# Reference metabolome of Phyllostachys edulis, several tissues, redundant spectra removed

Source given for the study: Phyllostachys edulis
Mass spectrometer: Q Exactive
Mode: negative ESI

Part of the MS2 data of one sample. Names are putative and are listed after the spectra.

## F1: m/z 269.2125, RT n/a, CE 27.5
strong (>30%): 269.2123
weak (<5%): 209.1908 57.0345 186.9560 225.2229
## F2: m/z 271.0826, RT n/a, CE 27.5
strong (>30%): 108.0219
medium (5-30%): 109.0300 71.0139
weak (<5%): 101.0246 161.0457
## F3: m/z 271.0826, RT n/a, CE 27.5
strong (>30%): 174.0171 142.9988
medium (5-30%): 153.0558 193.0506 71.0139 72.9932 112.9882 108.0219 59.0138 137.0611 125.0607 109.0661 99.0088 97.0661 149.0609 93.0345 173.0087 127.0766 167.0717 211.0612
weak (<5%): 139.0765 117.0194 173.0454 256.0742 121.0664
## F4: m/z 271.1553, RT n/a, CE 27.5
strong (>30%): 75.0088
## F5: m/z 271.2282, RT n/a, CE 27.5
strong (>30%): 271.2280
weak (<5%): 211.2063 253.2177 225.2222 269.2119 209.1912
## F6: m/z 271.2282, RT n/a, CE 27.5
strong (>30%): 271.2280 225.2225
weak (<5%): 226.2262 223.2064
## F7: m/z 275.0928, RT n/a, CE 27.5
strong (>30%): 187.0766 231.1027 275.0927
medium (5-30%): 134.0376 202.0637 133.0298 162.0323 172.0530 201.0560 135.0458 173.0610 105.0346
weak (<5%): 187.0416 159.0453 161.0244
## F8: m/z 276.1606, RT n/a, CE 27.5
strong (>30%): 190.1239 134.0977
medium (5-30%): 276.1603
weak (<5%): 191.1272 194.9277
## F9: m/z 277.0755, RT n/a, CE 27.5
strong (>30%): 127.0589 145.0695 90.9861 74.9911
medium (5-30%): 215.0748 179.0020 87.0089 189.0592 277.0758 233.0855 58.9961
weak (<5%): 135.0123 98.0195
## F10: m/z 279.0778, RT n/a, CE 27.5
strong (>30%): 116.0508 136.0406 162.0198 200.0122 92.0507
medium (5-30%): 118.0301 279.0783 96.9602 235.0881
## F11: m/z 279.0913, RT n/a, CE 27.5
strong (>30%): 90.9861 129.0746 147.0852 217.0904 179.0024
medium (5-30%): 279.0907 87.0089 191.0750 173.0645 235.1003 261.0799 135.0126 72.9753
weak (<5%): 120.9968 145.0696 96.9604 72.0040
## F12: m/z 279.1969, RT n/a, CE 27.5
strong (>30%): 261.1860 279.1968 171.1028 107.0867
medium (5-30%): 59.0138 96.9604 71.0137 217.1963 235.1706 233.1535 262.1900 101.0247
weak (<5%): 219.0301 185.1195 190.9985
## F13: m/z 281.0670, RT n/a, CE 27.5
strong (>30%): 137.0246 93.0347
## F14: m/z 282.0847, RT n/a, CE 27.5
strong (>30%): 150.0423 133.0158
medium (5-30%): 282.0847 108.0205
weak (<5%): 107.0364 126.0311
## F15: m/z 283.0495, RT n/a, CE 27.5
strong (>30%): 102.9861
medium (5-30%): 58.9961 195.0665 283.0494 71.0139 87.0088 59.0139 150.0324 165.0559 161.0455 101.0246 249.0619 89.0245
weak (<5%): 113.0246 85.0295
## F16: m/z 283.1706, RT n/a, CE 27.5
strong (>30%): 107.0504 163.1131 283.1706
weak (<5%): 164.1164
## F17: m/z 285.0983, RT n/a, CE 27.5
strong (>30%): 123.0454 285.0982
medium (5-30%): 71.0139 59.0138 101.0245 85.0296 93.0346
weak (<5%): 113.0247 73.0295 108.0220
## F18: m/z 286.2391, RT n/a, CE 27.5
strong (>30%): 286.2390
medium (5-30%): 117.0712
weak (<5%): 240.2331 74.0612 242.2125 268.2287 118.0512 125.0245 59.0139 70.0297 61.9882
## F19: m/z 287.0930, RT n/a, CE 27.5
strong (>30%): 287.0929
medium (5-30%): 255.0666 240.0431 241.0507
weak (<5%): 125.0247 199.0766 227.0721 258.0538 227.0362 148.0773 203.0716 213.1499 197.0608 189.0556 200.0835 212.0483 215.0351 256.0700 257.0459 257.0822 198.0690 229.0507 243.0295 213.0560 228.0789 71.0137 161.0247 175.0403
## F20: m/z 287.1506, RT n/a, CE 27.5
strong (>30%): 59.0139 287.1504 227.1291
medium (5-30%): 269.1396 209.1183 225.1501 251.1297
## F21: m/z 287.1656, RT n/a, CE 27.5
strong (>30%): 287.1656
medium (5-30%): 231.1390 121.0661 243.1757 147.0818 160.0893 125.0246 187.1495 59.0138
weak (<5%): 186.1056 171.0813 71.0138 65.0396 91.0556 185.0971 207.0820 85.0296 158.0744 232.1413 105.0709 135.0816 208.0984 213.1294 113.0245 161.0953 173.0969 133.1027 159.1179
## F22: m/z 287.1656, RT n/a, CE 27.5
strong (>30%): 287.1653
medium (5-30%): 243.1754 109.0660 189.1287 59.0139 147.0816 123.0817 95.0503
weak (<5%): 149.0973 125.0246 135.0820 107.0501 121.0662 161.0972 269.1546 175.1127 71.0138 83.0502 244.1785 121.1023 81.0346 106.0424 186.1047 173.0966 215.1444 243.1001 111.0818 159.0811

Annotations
F1 (269.2125): Assigned ions: 209.1908 C14H25O-, 57.0345 C3H5O-. Ion formula C16H29O3-; adduct and structure open.
F2 (271.0826): Putatively Arbutin (C12H16O7, [M-H]-): OCC1OC(Oc2ccc(O)cc2)C(O)C(O)C1O Stereochemistry is not determined.
F3 (271.0826): Likely formula C12H16O7 ([M-H]-, ion C12H15O7-).
F4 (271.1553): Likely formula C14H24O5 ([M-H]-, ion C14H23O5-).
F5 (271.2282): Main product ions: 253.2177 C16H29O2-, 225.2222 C15H29O-, 211.2063 C14H27O-, 209.1912 C14H25O-. Ion formula C16H31O3-; adduct and structure open.
F6 (271.2282): Ion formula C16H31O3-; adduct and structure open. Class: Fatty Acyls.
F7 (275.0928): Ion formula C15H15O5-; adduct and structure open.
F8 (276.1606): Likely formula C16H23NO3 ([M-H]-, ion C16H22NO3-).
F9 (277.0755): Main product ions: 145.0695 C7H13OS-, 127.0589 C7H11S-, 90.9861 C2H3O2S-. Likely formula C11H18O6S ([M-H]-, ion C11H17O6S-).
F10 (279.0778): Likely formula C16H12N2O3 ([M-H]-, ion C16H11N2O3-). Class: Benzene and substituted derivatives.
Possible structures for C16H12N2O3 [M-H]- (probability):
  4-(1H-indole-3-carbonylamino)benzoic acid, O=C(O)c1ccc(NC(=O)c2c[nH]c3ccccc23)cc1: 0.44
  2-(1H-Indole-3-carboxamido)benzoic acid, O=C(O)c1ccccc1NC(=O)c1c[nH]c2ccccc12: 0.07
  something else: 0.49
F11 (279.0913): Ion formula C11H19O6S-; adduct and structure open.
F12 (279.1969): Ion formula C17H27O3-; adduct and structure open.
F13 (281.0670): Likely formula C13H14O7 ([M-H]-, ion C13H13O7-).
F14 (282.0847): Guanosine, C10H13N5O5, [M-H]-, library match (level 2). SMILES N=c1nc(O)c2ncn(C3OC(CO)C(O)C3O)c2[nH]1
F15 (283.0495): Likely formula C9H16O8S ([M-H]-, ion C9H15O8S-).
Possible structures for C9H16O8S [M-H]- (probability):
  O=C(O)C(CS)OC1OC(CO)C(O)C(O)C1O (in silico): 0.19
  O=C(O)C1(S)CC(O)C(O)C(C(O)C(O)CO)O1: 0.04
  something else: 0.77
F16 (283.1706): Likely formula C19H24O2 ([M-H]-, ion C19H23O2-).
Possible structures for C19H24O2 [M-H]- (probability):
  Cc1ccc(O)c(Cc2cc(C)cc(C(C)(C)C)c2O)c1: 0.47
  something else: 0.53
F17 (285.0983): Likely formula C13H18O7 ([M-H]-, ion C13H17O7-).
Possible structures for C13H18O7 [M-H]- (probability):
  OCC1OC(OCc2cccc(O)c2)C(O)C(O)C1O: 0.04
  Gastrodin, OCc1ccc(OC2OC(CO)C(O)C(O)C2O)cc1: 0.04
  OCc1cccc(OC2C(O)OC(CO)C(O)C2O)c1: 0.03
  something else: 0.89
F18 (286.2391): Ion formula C16H32NO3-; adduct and structure open.
F19 (287.0930): Peaks explained: 255.0666 C15H11O4-, 241.0507 C14H9O4-, 199.0766 C13H11O2-, 125.0247 C6H5O3-. Ion formula C16H15O5-; adduct and structure open.
F20 (287.1506): Ion formula C14H23O6-; adduct and structure open.
F21 (287.1656): Likely formula C18H24O3 ([M-H]-, ion C18H23O3-).
F22 (287.1656): Main product ions: 243.1754 C17H23O-, 189.1287 C13H17O-, 109.0660 C7H9O-. Likely formula C18H24O3 ([M-H]-, ion C18H23O3-).
Possible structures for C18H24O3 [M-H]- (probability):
  CCC=CCC1C(=O)C=CC1C=C=CCCCCC(=O)O: 0.30
  something else: 0.70
